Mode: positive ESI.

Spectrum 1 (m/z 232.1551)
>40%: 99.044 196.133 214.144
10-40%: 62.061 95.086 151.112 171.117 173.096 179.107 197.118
Ion formula C11H22NO4+; adduct and structure open. Estimated probability 0.99. Elutes at 2.2 min.
Assigned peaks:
- 62.061: C2H8NO+ (loss of C9H14O3)
- 95.086: C7H11+ (loss of C4H11NO4)
- 99.044: C5H7O2+ (loss of C6H15NO2)
- 151.112: C10H15O+ (loss of CH7NO3)
- 179.107: C11H15O2+ (loss of 2 H2O + NH3)
- 196.133: C11H18NO2+ (loss of 2 H2O)
- 197.118: C11H17O3+ (loss of H2O + NH3)
- 214.144: C11H20NO3+ (loss of H2O)

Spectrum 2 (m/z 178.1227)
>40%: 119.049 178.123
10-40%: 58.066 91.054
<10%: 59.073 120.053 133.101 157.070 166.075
Ion formula C11H16NO+; adduct and structure open. Estimated probability 1.00. Elutes at 2.2 min.
Structure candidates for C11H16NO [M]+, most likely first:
- (2-formylphenyl)methyl-trimethylazanium, C[N+](C)(C)Cc1ccccc1C=O, p=0.16
- trimethyl(phenacyl)azanium, C[N+](C)(C)CC(=O)c1ccccc1, p=0.09
- (3-formylphenyl)methyl-trimethylazanium, C[N+](C)(C)Cc1cccc(C=O)c1, p=0.06
- other, p=0.69
Assigned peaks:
- 58.066: C3H8N+ (loss of C8H8O)
- 91.054: C7H7+ (loss of C4H9NO)
- 119.049: C8H7O+ (loss of C3H9N)
- 178.123: precursor

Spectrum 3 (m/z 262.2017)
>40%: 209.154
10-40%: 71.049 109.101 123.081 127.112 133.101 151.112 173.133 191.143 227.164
C13H28NO4+; most likely C13H24O4 as [M+NH4]+. No structure assigned. Estimated probability 0.95. Elutes at 2.2 min.
Structure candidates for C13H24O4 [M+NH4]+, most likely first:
- CC(=O)CCC(O)C1(C)CCC(C(C)(C)O)O1, p=0.11
- other, p=0.89
Assigned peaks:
- 71.049: C4H7O+ (loss of C9H21NO3)
- 109.101: C8H13+ (loss of C5H15NO4)
- 123.081: C8H11O+ (loss of C5H17NO3)
- 127.112: C8H15O+ (loss of C5H13NO3)
- 133.101: C10H13+ (loss of C3H15NO4)
- 151.112: C10H15O+ (loss of C3H13NO3)
- 173.133: C13H17+ (loss of H11NO4)
- 191.143: C13H19O+ (loss of H9NO3)
- 209.154: C13H21O2+ (loss of 2 H2O + NH3)
- 227.164: C13H23O3+ (loss of H2O + NH3)

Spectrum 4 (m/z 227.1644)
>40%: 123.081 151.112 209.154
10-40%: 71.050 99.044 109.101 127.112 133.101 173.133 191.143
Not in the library, but it fragments like 7-methylidene-10-oxo-4-propan-2-ylundec-5-enoic acid (C=C(C=CC(CCC(=O)O)C(C)C)CCC(C)=O) offset by -26.0157 = -C2H2. So [M+H]+ of C13H22O3. The formula is firmer than the structure. May be an in-source fragment of scan 3. Elutes at 2.2 min.
Assigned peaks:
- 71.050: C4H7O+ (loss of C9H16O2)
- 99.044: C5H7O2+ (loss of C8H16O)
- 109.101: C8H13+ (loss of C5H10O3)
- 123.081: C8H11O+ (loss of C5H12O2)
- 127.112: C8H15O+ (loss of C5H8O2)
- 133.101: C10H13+ (loss of C3H10O3)
- 151.112: C10H15O+ (loss of C3H8O2)
- 173.133: C13H17+ (loss of 3 H2O)
- 191.143: C13H19O+ (loss of 2 H2O)
- 209.154: C13H21O2+ (loss of H2O)

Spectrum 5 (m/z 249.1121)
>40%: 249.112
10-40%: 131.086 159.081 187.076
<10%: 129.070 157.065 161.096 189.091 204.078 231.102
Ion formula C14H17O4+; adduct and structure open. Estimated probability 1.00. Elutes at 2.3 min.
Assigned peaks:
- 129.070: C10H9+ (loss of C4H8O4)
- 131.086: C10H11+ (loss of C4H6O4)
- 157.065: C11H9O+ (loss of C3H8O3)
- 159.081: C11H11O+ (loss of C3H6O3)
- 161.096: C11H13O+ (loss of C3H4O3)
- 187.076: C12H11O2+ (loss of C2H6O2)
- 189.091: C12H13O2+ (loss of C2H4O2)
- 204.078: C12H12O3+•
- 231.102: C14H15O3+ (loss of H2O)
- 249.112: precursor

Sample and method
Sample origin: Homo sapiens
MS platform: Q Exactive
Study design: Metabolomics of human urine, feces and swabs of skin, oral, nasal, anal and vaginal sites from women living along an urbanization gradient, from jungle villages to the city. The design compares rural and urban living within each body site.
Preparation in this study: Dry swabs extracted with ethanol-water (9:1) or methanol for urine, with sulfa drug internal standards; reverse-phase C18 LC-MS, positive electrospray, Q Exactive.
Material: nasal cavity
Method: C18 positive ESI, Q Exactive
Extract: ethanol-water (9:1)
Clinical group: healthy
Data set: Amerindians UrbanizationGradient
MassIVE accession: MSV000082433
